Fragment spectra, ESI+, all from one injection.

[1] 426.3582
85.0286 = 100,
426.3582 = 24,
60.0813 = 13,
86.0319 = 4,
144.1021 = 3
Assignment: Composition C25H48NO4+; not identified further. Likely class: Fatty Acyls. Estimated probability 1.00. Retention 5.3 min.
Annotated peaks: m/z 60.0813 C3H10N+ | m/z 85.0286 C4H5O2+ | m/z 426.3582 C25H48NO4+ precursor

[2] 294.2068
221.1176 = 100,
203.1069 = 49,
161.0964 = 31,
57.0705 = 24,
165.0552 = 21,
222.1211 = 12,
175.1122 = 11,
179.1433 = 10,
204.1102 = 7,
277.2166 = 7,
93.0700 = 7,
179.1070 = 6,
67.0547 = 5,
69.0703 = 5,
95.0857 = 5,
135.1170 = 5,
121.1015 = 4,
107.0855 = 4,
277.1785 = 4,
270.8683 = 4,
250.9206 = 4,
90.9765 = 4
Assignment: Composition C17H28NO3+; not identified further. Estimated probability 1.00. Retention 5.4 min.
Annotated peaks: m/z 57.0705 C4H9+ | m/z 67.0547 C5H7+ | m/z 69.0703 C5H9+ | m/z 93.0700 C7H9+ | m/z 95.0857 C7H11+ (C10H17NO3 lost) | m/z 107.0855 C8H11+ (C9H17NO3 lost) | m/z 121.1015 C9H13+ (C8H15NO3 lost) | m/z 135.1170 C10H15+ (C7H13NO3 lost) | m/z 161.0964 C11H13O+ (C6H15NO2 lost) | m/z 165.0552 C9H9O3+ (C8H19N lost) | m/z 175.1122 C12H15O+ (C5H13NO2 lost) | m/z 179.1070 C11H15O2+ (C6H13NO lost) | m/z 179.1433 C12H19O+ (C5H9NO2 lost) | m/z 221.1176 C13H17O3+ (C4H11N lost)

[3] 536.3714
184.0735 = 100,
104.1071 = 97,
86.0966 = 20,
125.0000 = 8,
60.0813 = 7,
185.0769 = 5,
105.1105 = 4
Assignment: lysophosphatidylcholine; LPC 19:1; C27H54NO7P; [M+H]+. Retention 5.4 min.
Annotated peaks: m/z 60.0813 C3H10N+ | m/z 86.0966 C5H12N+ | m/z 104.1071 C5H14NO+ | m/z 125.0000 C2H6O4P+ | m/z 184.0735 C5H15NO4P+

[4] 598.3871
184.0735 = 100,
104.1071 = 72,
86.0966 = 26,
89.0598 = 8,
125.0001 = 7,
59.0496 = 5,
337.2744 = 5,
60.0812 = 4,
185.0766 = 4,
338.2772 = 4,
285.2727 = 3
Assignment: [M+H]+ of LPC 24:5, C32H56NO7P (rule-based lipid annotation). Retention 5.4 min.
Annotated peaks: m/z 59.0496 C3H7O+ | m/z 86.0966 C5H12N+ | m/z 104.1071 C5H14NO+ | m/z 125.0001 C2H6O4P+ | m/z 184.0735 C5H15NO4P+ | m/z 337.2744 C21H37O3+

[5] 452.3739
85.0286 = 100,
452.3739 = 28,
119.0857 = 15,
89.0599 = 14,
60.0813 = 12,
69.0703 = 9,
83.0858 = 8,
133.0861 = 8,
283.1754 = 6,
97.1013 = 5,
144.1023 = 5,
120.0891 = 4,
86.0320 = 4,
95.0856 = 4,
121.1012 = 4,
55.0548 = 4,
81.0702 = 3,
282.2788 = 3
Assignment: Composition C27H50NO4+; not identified further. Estimated probability 1.00. Retention 5.4 min.
Annotated peaks: m/z 60.0813 C3H10N+ | m/z 69.0703 C5H9+ | m/z 83.0858 C6H11+ | m/z 85.0286 C4H5O2+ | m/z 95.0856 C7H11+ | m/z 97.1013 C7H13+ | m/z 119.0857 C9H11+ | m/z 144.1023 C7H14NO2+ | m/z 452.3739 C27H50NO4+ precursor

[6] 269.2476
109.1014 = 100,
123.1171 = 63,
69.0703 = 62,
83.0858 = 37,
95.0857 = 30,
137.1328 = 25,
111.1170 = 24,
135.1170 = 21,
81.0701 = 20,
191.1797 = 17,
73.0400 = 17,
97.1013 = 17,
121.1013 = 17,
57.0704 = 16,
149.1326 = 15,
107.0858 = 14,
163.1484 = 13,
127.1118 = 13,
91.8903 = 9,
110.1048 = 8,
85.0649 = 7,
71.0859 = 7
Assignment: Ion C17H33O2+, likely [M+H]+ of C17H32O2; structure open. Estimated probability 0.86. Retention 5.5 min.
Candidates for C17H32O2 [M+H]+, with the chance of each: CC(O)CC1C(C)(O)CCC2C(C)(C)CCCC21C: 0.16 | none of these: 0.84
Annotated peaks: m/z 57.0704 C4H9+ | m/z 69.0703 C5H9+ | m/z 71.0859 C5H11+ (C12H22O2 lost) | m/z 81.0701 C6H9+ (C11H24O2 lost) | m/z 83.0858 C6H11+ (C11H22O2 lost) | m/z 85.0649 C5H9O+ (C12H24O lost) | m/z 95.0857 C7H11+ (C10H22O2 lost) | m/z 97.1013 C7H13+ (C10H20O2 lost) | m/z 107.0858 C8H11+ (C9H22O2 lost) | m/z 109.1014 C8H13+ (C9H20O2 lost) | m/z 111.1170 C8H15+ (C9H18O2 lost) | m/z 121.1013 C9H13+ (C8H20O2 lost) | m/z 123.1171 C9H15+ (C8H18O2 lost) | m/z 127.1118 C8H15O+ (C9H18O lost) | m/z 135.1170 C10H15+ (C7H18O2 lost) | m/z 137.1328 C10H17+ (C7H16O2 lost) | m/z 191.1797 C14H23+ (C3H10O2 lost)

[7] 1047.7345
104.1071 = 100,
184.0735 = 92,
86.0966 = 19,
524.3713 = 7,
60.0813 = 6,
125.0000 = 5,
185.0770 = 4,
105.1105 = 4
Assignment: Composition C52H109N2O14P2+; not identified further. Likely class: Glycerophospholipids. Estimated probability 0.99. Retention 5.6 min.
Annotated peaks: m/z 60.0813 C3H10N+ | m/z 86.0966 C5H12N+ | m/z 104.1071 C5H14NO+ | m/z 125.0000 C2H6O4P+ | m/z 184.0735 C5H15NO4P+

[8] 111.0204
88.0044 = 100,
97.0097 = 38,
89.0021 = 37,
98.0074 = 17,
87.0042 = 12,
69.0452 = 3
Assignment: No annotation. Retention 5.6 min.

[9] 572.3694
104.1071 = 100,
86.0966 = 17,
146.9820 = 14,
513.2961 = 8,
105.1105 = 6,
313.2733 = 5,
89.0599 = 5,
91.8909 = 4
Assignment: Ion C28H56NNaO7P+, likely [M+Na]+ of C28H56NO7P; structure open. Estimated probability 0.94. Retention 5.7 min.
Annotated peaks: m/z 86.0966 C5H12N+ | m/z 104.1071 C5H14NO+ | m/z 146.9820 C2H5NaO4P+ | m/z 313.2733 C19H37O3+ | m/z 513.2961 C25H47NaO7P+ (C3H9N lost)

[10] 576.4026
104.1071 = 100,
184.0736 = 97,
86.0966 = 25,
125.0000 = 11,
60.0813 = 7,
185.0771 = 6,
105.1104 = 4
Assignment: LPC 22:2, C30H58NO7P, [M+H]+; lysophosphatidylcholine by its class-specific fragments. Double-bond position and branching are not determined. Retention 5.8 min.
Annotated peaks: m/z 60.0813 C3H10N+ | m/z 86.0966 C5H12N+ | m/z 104.1071 C5H14NO+ | m/z 125.0000 C2H6O4P+ | m/z 184.0736 C5H15NO4P+

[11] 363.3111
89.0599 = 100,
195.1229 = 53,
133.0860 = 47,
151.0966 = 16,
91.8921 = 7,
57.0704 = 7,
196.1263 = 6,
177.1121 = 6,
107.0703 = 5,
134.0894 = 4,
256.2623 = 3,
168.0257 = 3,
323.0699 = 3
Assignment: Ion C20H43O5+, likely [M+H]+ of C20H42O5; structure open. Estimated probability 0.97. Retention 5.8 min.
Candidates for C20H42O5 [M+H]+, with the chance of each: 3,6,9,12-Tetraoxatetracosan-1-ol, CCCCCCCCCCCCOCCOCCOCCOCCO: 0.30 | 2-[2-[2-(2-dodecan-2-yloxyethoxy)ethoxy]ethoxy]ethanol, CCCCCCCCCCC(C)OCCOCCOCCOCCO: 0.08 | none of these: 0.62
Annotated peaks: m/z 57.0704 C4H9+ | m/z 107.0703 C4H11O3+ | m/z 151.0966 C6H15O4+ | m/z 195.1229 C8H19O5+ (C12H24 lost)

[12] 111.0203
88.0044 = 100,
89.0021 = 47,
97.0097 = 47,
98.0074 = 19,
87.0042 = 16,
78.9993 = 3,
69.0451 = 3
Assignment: No annotation. Retention 6.0 min.

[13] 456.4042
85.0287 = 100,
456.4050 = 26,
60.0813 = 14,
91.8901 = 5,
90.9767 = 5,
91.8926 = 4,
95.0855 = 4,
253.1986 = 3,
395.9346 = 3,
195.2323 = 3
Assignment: Composition C27H54NO4+; not identified further. Estimated probability 1.00. Retention 6.1 min.
Annotated peaks: m/z 60.0813 C3H10N+ | m/z 85.0287 C4H5O2+ | m/z 456.4050 C27H54NO4+ precursor

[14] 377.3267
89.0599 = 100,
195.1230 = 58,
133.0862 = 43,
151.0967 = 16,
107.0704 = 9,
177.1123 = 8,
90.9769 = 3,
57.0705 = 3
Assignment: Ion C21H45O5+, likely [M+H]+ of C21H44O5; structure open. Estimated probability 0.98. Retention 6.2 min.
Candidates for C21H44O5 [M+H]+, with the chance of each: 2-[2-[2-(2-tridecoxyethoxy)ethoxy]ethoxy]ethanol, CCCCCCCCCCCCCOCCOCCOCCOCCO: 0.46 | 2-[2-[2-[2-(11-methyldodecoxy)ethoxy]ethoxy]ethoxy]ethanol, CC(C)CCCCCCCCCCOCCOCCOCCOCCO: 0.03 | none of these: 0.51
Annotated peaks: m/z 107.0704 C4H11O3+ | m/z 151.0967 C6H15O4+ | m/z 195.1230 C8H19O5+ (C13H26 lost)

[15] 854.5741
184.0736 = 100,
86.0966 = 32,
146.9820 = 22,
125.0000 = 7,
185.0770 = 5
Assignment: Lipid PC 42:10 (C50H80NO8P, [M+H]+); chains and positions are not fixed. Estimated probability 0.95. Retention 6.2 min.
Annotated peaks: m/z 86.0966 C5H12N+ | m/z 125.0000 C2H6O4P+ | m/z 184.0736 C5H15NO4P+

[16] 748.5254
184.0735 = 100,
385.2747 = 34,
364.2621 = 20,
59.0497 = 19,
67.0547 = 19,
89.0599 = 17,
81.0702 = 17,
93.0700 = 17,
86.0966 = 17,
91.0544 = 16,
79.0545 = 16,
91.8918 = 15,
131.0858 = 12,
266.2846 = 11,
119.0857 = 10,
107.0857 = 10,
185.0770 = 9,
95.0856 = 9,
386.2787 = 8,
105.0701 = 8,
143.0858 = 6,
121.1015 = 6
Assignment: Precursor ion composition C43H75NO7P+; no structure assigned. Retention 6.3 min.
Annotated peaks: m/z 59.0497 C3H7O+ | m/z 67.0547 C5H7+ | m/z 79.0545 C6H7+ | m/z 81.0702 C6H9+ | m/z 86.0966 C5H12N+ | m/z 91.0544 C7H7+ | m/z 93.0700 C7H9+ | m/z 95.0856 C7H11+ | m/z 105.0701 C8H9+ | m/z 107.0857 C8H11+ | m/z 119.0857 C9H11+ | m/z 121.1015 C9H13+ | m/z 131.0858 C10H11+ | m/z 143.0858 C11H11+ | m/z 184.0735 C5H15NO4P+ | m/z 266.2846 C18H36N+ | m/z 364.2621 C18H39NO4P+ | m/z 385.2747 C25H37O3+

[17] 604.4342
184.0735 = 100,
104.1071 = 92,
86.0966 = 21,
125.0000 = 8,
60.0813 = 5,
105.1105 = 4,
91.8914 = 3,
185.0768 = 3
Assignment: Level 3: LPC 24:2 | C32H62NO7P | [M+H]+. Retention 6.4 min.
Annotated peaks: m/z 60.0813 C3H10N+ | m/z 86.0966 C5H12N+ | m/z 104.1071 C5H14NO+ | m/z 125.0000 C2H6O4P+ | m/z 184.0735 C5H15NO4P+

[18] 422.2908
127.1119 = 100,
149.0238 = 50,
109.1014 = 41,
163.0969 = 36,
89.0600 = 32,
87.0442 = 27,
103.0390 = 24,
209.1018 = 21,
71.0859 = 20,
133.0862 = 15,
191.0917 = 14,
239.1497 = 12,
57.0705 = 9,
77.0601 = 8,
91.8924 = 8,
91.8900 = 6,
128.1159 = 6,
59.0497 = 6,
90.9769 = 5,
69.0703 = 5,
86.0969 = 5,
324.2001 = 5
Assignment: Composition C24H40NO5+; not identified further. Estimated probability 0.94. Retention 6.4 min.
Candidates for C24H36O5 [M+NH4]+, with the chance of each: CCCCC(CC)COC(=O)c1ccccc1C(=O)OCC(CC)CCC(C)=O (in silico): 0.11 | none of these: 0.89
Annotated peaks: m/z 57.0705 C4H9+ | m/z 59.0497 C3H7O+ | m/z 69.0703 C5H9+ | m/z 71.0859 C5H11+ | m/z 77.0601 C3H9O2+ | m/z 87.0442 C4H7O2+ | m/z 103.0390 C4H7O3+ | m/z 109.1014 C8H13+ | m/z 127.1119 C8H15O+ | m/z 149.0238 C8H5O3+ | m/z 163.0969 C7H15O4+ | m/z 191.0917 C8H15O5+

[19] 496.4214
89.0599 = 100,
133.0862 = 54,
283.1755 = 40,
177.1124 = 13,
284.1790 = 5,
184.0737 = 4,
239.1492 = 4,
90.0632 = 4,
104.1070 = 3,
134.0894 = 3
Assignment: Ion C26H58NO7+, likely [M+NH4]+ of C26H54O7; structure open. Estimated probability 0.91. Retention 6.4 min.
Candidates for C26H54O7 [M+NH4]+, with the chance of each: 3,6,9,12,15,18-Hexaoxadotriacontan-1-ol, CCCCCCCCCCCCCCOCCOCCOCCOCCOCCOCCO: 0.30 | CCCCCCCCCCCCC(C)OCCOCCOCCOCCOCCOCCO (in silico): 0.07 | none of these: 0.63
Annotated peaks: m/z 283.1755 C12H27O7+

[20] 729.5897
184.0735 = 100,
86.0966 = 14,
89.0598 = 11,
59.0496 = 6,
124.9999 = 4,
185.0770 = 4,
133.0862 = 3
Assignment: Lipid: SM 36:2;O2 (C41H81N2O6P, [M+H]+). Retention 6.4 min.
Annotated peaks: m/z 59.0496 C3H7O+ | m/z 86.0966 C5H12N+ | m/z 184.0735 C5H15NO4P+

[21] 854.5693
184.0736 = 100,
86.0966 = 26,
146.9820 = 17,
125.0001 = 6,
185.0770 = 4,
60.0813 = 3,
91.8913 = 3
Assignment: Lipid PC 42:10 (C50H80NO8P, [M+H]+); chains and positions are not fixed. Estimated probability 0.96. Retention 6.6 min.
Annotated peaks: m/z 86.0966 C5H12N+ | m/z 125.0001 C2H6O4P+ | m/z 184.0736 C5H15NO4P+

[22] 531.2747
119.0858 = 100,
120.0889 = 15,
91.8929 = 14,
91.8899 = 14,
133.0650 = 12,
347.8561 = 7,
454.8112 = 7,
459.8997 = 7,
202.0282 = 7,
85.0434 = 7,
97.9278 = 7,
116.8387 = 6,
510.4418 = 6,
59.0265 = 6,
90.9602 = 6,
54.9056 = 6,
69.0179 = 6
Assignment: Unknown. Retention 6.6 min.

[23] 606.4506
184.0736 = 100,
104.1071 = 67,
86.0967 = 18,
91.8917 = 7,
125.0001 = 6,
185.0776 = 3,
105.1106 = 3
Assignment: LPC 24:1, C32H64NO7P, [M+H]+; lysophosphatidylcholine by its class-specific fragments. Retention 6.8 min.
Annotated peaks: m/z 86.0967 C5H12N+ | m/z 104.1071 C5H14NO+ | m/z 125.0001 C2H6O4P+ | m/z 184.0736 C5H15NO4P+

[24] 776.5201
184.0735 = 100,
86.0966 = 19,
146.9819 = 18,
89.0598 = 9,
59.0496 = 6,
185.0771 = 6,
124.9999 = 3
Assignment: Composition C42H76NNaO8P+; not identified further. Estimated probability 0.99. Retention 6.8 min.
Annotated peaks: m/z 59.0496 C3H7O+ | m/z 86.0966 C5H12N+ | m/z 146.9819 C2H5NaO4P+

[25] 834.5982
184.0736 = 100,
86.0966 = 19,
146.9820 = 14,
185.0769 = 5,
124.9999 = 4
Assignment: Lipid PC 40:6 (C48H84NO8P, [M+H]+); chains and positions are not fixed. Estimated probability 0.97. Retention 6.9 min.
Annotated peaks: m/z 86.0966 C5H12N+ | m/z 184.0736 C5H15NO4P+

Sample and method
Organism: Mus musculus
Acquired on: Q Exactive
Preparation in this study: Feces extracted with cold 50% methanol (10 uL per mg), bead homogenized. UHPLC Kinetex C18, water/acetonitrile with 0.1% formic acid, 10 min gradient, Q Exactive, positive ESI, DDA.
Method: C18 positive mode DDA Q Exactive
Material: serum
Data set: Maternal Infant Mouse Antibiotics
Repository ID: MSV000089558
